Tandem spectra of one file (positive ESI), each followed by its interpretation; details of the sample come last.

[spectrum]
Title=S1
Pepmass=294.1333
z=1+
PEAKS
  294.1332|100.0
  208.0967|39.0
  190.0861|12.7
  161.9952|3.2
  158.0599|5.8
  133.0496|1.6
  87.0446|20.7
The ion is C15H20NO5+. (p = 0.98). Elutes at 0.7 min.

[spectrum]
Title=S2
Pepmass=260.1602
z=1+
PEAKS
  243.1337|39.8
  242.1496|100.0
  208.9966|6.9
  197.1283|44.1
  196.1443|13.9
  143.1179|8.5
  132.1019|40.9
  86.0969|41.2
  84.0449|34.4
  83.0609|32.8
Ion C11H22N3O4+, likely [M+H]+ of C11H21N3O4; structure open. Likely class: Carboxylic acids and derivatives. (p = 0.98). Elutes at 1.0 min.
Chance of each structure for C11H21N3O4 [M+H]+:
  Gln-Ile, CCC(C)C(NC(=O)C(N)CCC(N)=O)C(=O)O, p=10%
  Gln-Leu, CC(C)CC(NC(=O)C(N)CCC(N)=O)C(=O)O, p=6%
  none of these, p=84%

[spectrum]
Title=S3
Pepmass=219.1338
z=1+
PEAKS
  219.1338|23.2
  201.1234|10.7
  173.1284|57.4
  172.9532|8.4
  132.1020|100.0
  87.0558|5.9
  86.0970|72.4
[M+H]+, C9H18N2O4, CC(C)CC(NC(=O)C(N)CO)C(=O)O, Serylleucine [level 2] A positional isomer or stereoisomer could give the same spectrum. (Organic acids and derivatives / Carboxylic acids and derivatives). Elutes at 1.0 min.

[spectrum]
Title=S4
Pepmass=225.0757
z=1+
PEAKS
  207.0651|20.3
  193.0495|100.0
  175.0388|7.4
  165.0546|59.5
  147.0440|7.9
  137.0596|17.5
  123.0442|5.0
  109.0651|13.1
The ion is C11H13O5+. (p = 1.00). Elutes at 1.7 min.

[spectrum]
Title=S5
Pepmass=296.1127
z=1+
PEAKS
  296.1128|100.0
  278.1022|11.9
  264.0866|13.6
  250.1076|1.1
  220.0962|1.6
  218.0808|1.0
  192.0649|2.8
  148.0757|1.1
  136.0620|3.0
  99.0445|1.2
The ion is C14H18NO6+. (p = 1.00). Elutes at 1.0 min.
Chance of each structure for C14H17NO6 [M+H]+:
  Prulaurasin, N#CC(OC1OC(CO)C(O)C(O)C1O)c1ccccc1, p=37%
  O=C(O)CCCC(NC(C(=O)O)c1ccccc1)C(=O)O, p=6%
  none of these, p=57%

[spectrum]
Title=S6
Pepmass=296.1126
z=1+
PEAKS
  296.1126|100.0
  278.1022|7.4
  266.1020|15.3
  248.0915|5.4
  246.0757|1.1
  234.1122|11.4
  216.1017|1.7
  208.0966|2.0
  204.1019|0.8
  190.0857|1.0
Ion C14H18NO6+, likely [M+H]+ of C14H17NO6; structure open. (p = 0.72). Elutes at 1.5 min.

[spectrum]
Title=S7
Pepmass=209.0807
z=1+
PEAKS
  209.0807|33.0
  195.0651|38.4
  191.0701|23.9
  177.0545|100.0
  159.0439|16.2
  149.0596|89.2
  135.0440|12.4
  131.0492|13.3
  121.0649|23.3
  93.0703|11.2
The ion is C11H13O4+. (p = 1.00). Elutes at 0.3 min.

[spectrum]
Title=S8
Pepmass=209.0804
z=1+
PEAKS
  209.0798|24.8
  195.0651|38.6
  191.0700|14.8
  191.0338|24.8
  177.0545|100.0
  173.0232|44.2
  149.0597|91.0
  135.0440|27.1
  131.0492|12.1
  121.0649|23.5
The ion is C11H13O4+. (p = 1.00). Elutes at 1.1 min.

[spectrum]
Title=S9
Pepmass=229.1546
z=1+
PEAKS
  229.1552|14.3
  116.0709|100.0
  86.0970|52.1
Ion C11H21N2O3+, likely [M+H]+ of C11H20N2O3; structure open. Likely class: Carboxylic acids and derivatives. (p = 1.00). Elutes at 1.6 min.
Chance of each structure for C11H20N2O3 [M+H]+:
  H-Ile-Pro-OH, CCC(C)C(N)C(=O)N1CCCC1C(=O)O, p=18%
  Leucylproline, CC(C)CC(N)C(=O)N1CCCC1C(=O)O, p=14%
  none of these, p=68%

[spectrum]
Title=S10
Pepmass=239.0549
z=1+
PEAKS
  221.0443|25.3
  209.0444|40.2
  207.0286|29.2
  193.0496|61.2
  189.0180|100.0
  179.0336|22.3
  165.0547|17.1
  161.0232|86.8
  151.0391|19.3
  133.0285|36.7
Level 3: related to the [M+H]+ ion of IsoFerulic acid, COc1ccc(C=CC(=O)O)cc1O, with +CO2 (+43.9898 Da). Formula C11H10O6, [M+H]+. The formula is firmer than the structure. Elutes at 1.8 min.

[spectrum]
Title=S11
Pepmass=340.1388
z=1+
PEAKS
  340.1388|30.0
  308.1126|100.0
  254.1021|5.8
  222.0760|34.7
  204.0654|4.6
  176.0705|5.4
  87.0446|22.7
The ion is C16H22NO7+. (p = 0.92). Elutes at 1.0 min.

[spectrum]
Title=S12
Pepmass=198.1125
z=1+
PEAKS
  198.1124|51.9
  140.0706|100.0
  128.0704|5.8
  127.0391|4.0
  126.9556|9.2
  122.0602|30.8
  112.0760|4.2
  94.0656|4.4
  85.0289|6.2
The ion is C10H16NO3+. (p = 0.99). Elutes at 1.8 min.

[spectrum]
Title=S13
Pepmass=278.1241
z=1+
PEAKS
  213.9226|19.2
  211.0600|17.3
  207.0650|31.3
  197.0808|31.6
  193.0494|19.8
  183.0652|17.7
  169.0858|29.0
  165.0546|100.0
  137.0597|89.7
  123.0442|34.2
Ion C11H20NO7+, likely [M+NH4]+ of C11H16O7; structure open. (p = 0.99). Elutes at 2.3 min.

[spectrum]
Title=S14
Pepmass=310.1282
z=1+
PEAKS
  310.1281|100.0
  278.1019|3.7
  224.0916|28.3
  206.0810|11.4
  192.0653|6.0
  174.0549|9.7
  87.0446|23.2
Ion C15H20NO6+, likely [M+H]+ of C15H19NO6; structure open. (p = 0.72). Elutes at 0.9 min.

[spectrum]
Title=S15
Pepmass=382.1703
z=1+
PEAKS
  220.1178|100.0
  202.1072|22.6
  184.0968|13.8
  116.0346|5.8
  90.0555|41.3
The ion is C15H28NO10+. Likely class: Fatty Acyls. (p = 1.00). Elutes at 1.8 min.

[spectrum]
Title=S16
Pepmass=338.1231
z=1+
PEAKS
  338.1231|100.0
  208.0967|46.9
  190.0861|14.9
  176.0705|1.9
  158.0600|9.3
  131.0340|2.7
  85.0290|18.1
The ion is C16H20NO7+. (p = 1.00). Elutes at 2.3 min.

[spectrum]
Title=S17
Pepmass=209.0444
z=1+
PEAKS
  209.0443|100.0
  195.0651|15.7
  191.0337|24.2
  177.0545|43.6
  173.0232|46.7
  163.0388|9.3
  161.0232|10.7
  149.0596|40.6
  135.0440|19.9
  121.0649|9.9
The ion is C10H9O5+. (p = 0.99). Elutes at 1.1 min.

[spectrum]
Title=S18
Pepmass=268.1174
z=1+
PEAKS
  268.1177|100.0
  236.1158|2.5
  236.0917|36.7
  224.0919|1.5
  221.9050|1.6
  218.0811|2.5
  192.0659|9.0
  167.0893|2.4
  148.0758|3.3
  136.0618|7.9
Ion C13H18NO5+, likely [M+H]+ of C13H17NO5; structure open. (p = 0.94). Elutes at 1.7 min.
Chance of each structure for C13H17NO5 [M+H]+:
  Dimethachlor Metabolite SYN 530561, COCCN(C(=O)CO)c1c(C)cccc1C(=O)O, p=43%
  COCCCN1CC23C=CC(O2)C(C(=O)O)C3C1=O, p=7%
  COC(=O)C1=CN(CCO)C(=O)C2C(CO)=CCC12, p=6%
  none of these, p=44%

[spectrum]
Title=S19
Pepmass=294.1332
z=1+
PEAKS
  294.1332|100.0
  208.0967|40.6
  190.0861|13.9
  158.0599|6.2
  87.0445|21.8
The ion is C15H20NO5+. (p = 0.98). Elutes at 1.2 min.

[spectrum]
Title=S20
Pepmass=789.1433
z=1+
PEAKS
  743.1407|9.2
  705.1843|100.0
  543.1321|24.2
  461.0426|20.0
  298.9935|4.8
Not annotated. Elutes at 0.6 min.

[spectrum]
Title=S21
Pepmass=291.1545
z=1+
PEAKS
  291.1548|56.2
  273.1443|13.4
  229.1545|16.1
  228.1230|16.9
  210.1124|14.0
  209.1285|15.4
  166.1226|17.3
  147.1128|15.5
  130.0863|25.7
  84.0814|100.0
Ion C12H23N2O6+, likely [M+H]+ of C12H22N2O6; structure open. Likely class: Carboxylic acids and derivatives. (p = 1.00). Elutes at 0.8 min.
Chance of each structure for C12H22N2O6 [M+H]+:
  CC(O)(CC(=O)O)CC(=O)NCCCCC(N)C(=O)O (in silico), p=16%
  CC(O)(CC(=O)O)CC(=O)NC(CCCCN)C(=O)O, p=10%
  none of these, p=74%

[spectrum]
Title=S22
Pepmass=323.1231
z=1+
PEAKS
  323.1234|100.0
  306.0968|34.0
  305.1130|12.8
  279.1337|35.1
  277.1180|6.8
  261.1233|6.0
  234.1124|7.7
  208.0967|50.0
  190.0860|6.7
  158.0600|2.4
Ion C15H19N2O6+, likely [M+H]+ of C15H18N2O6; structure open. Likely class: Carboxylic acids and derivatives. (p = 0.72). Elutes at 1.3 min.

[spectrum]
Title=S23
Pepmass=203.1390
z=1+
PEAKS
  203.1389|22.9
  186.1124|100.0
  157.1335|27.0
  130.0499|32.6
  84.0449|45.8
Ion C9H19N2O3+, likely [M+H]+ of C9H18N2O3; structure open. Likely class: Carboxylic acids and derivatives. (p = 0.98). Elutes at 1.3 min.

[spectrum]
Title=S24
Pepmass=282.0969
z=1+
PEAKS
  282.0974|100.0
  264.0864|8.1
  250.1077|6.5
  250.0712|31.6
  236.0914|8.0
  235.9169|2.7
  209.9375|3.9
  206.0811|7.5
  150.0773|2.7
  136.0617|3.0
Tentative composition C13H16NO6+. (p = 0.79). Elutes at 0.8 min.

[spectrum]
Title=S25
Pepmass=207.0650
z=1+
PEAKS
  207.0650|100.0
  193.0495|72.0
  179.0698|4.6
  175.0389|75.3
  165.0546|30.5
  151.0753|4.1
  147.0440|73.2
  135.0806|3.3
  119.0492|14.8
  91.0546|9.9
The ion is C11H11O4+. (p = 1.00). Elutes at 0.4 min.

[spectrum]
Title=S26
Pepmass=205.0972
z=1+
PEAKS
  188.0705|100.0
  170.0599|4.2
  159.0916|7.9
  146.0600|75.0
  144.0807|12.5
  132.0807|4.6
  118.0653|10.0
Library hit: Tryptophan; C11H12N2O2; [M+H]+; NC(Cc1c[nH]c2ccccc12)C(=O)O. Ambiguous: O=C(O)CNCc1c[nH]c2ccccc12 fits too. Belongs to Indoles and derivatives. Elutes at 2.1 min.

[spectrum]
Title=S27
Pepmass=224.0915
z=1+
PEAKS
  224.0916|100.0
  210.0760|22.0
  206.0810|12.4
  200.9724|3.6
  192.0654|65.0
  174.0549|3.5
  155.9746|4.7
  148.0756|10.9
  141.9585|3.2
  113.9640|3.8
The ion is C11H14NO4+. (p = 1.00). Elutes at 2.2 min.

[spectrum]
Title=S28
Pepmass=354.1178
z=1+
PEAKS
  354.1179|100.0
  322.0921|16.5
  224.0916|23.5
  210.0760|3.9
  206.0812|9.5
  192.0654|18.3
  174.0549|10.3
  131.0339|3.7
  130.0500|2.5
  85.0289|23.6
The ion is C16H20NO8+. (p = 1.00). Elutes at 0.9 min.

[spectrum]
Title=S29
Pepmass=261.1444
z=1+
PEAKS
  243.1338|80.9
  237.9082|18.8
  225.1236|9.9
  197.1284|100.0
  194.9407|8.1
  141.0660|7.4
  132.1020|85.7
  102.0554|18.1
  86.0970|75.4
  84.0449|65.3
Ion C11H21N2O5+, likely [M+H]+ of C11H20N2O5; structure open. Likely class: Carboxylic acids and derivatives. (p = 0.97). Elutes at 1.2 min.
Chance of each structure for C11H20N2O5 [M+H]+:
  Glu-Leu, CC(C)CC(NC(=O)C(N)CCC(=O)O)C(=O)O, p=50%
  glutamylisoleucine, CCC(C)C(NC(=O)C(N)CCC(=O)O)C(=O)O, p=4%
  none of these, p=46%

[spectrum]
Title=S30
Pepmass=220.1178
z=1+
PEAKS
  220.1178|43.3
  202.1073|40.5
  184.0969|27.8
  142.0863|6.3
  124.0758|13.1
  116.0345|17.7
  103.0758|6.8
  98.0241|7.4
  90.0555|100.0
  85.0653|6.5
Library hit: pantothenic acid; C9H17NO5; [M+H]+; OC(C(=O)NCCC(=O)O)C(C)(C)CO. Isomers are not excluded. Belongs to Organooxygen compounds. Elutes at 1.6 min.

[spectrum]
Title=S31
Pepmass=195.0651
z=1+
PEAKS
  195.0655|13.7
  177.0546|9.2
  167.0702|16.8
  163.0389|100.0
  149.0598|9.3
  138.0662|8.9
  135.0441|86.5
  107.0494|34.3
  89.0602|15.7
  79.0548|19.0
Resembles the [M+H-H2O]+ spectrum of Vanylglycol (COc1cc(C(O)CO)ccc1O, m/z 167.0703); the precursor differs by +CO. That gives C10H11O4+. Treat the relationship as a lead only. Elutes at 1.5 min.

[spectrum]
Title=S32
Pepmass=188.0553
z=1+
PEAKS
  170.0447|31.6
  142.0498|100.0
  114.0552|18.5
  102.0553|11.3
The ion is C7H10NO5+. Likely class: Carboxylic acids and derivatives. (p = 0.99). Elutes at 0.9 min.
Chance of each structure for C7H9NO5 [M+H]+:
  Macpca, O=C(O)CC(=O)NC1(C(=O)O)CC1, p=22%
  none of these, p=78%

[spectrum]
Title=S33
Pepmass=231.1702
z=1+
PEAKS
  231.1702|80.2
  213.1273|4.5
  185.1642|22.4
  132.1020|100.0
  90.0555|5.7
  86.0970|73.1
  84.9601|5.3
Ion C11H23N2O3+, likely [M+H]+ of C11H22N2O3; structure open. Likely class: Carboxylic acids and derivatives. (p = 0.97). Elutes at 1.8 min.
Chance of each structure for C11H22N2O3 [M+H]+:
  Valylleucine, CC(C)CC(NC(=O)C(N)C(C)C)C(=O)O, p=6%
  ValylIsoleucine, CCC(C)C(NC(=O)C(N)C(C)C)C(=O)O, p=6%
  none of these, p=88%

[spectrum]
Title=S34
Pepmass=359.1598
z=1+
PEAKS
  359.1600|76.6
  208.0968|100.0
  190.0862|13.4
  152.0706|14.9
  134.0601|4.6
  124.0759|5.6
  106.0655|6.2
Ion C19H23N2O5+; neutral C19H22N2O5, RDBE 10; structure open. Elutes at 1.0 min.

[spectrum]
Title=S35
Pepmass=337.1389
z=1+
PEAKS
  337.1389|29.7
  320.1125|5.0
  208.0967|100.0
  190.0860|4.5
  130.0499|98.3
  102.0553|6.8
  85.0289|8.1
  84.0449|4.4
Tentative composition C16H21N2O6+. Likely class: Carboxylic acids and derivatives. (p = 0.81). Elutes at 1.4 min.

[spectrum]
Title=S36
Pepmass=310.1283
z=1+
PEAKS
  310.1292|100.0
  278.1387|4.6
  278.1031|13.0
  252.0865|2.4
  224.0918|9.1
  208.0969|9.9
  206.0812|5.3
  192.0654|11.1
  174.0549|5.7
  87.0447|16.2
The ion is C15H20NO6+. (p = 0.99). Elutes at 1.9 min.

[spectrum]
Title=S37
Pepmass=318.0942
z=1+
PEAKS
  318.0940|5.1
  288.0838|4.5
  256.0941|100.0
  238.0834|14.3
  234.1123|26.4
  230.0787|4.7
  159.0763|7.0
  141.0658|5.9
The ion is C14H17NNaO6+. This ion alone may not settle the call. (p = 0.97). Elutes at 1.5 min.

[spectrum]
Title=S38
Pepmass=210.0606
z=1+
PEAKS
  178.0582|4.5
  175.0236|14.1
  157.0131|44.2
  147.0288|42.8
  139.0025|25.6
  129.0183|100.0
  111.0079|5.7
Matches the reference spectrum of Citric acid. Formula C6H8O7, ion [M+NH4]+, structure O=C(O)CC(O)(CC(=O)O)C(=O)O. Regioisomers cannot be ruled out by MS2. (Carboxylic acids and derivatives). Elutes at 0.8 min.

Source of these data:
Sample origin: Stachytarpheta cayennensis
MS platform: Q Exactive
Preparation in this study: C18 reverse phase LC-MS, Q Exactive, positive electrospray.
Run details: latitude and longitude as deposited: 21.63 N, 158.04 W; material: plant; method: C18 reverse phase, positive mode, Q Exactive; extract: methanol-water (4:1)
Project: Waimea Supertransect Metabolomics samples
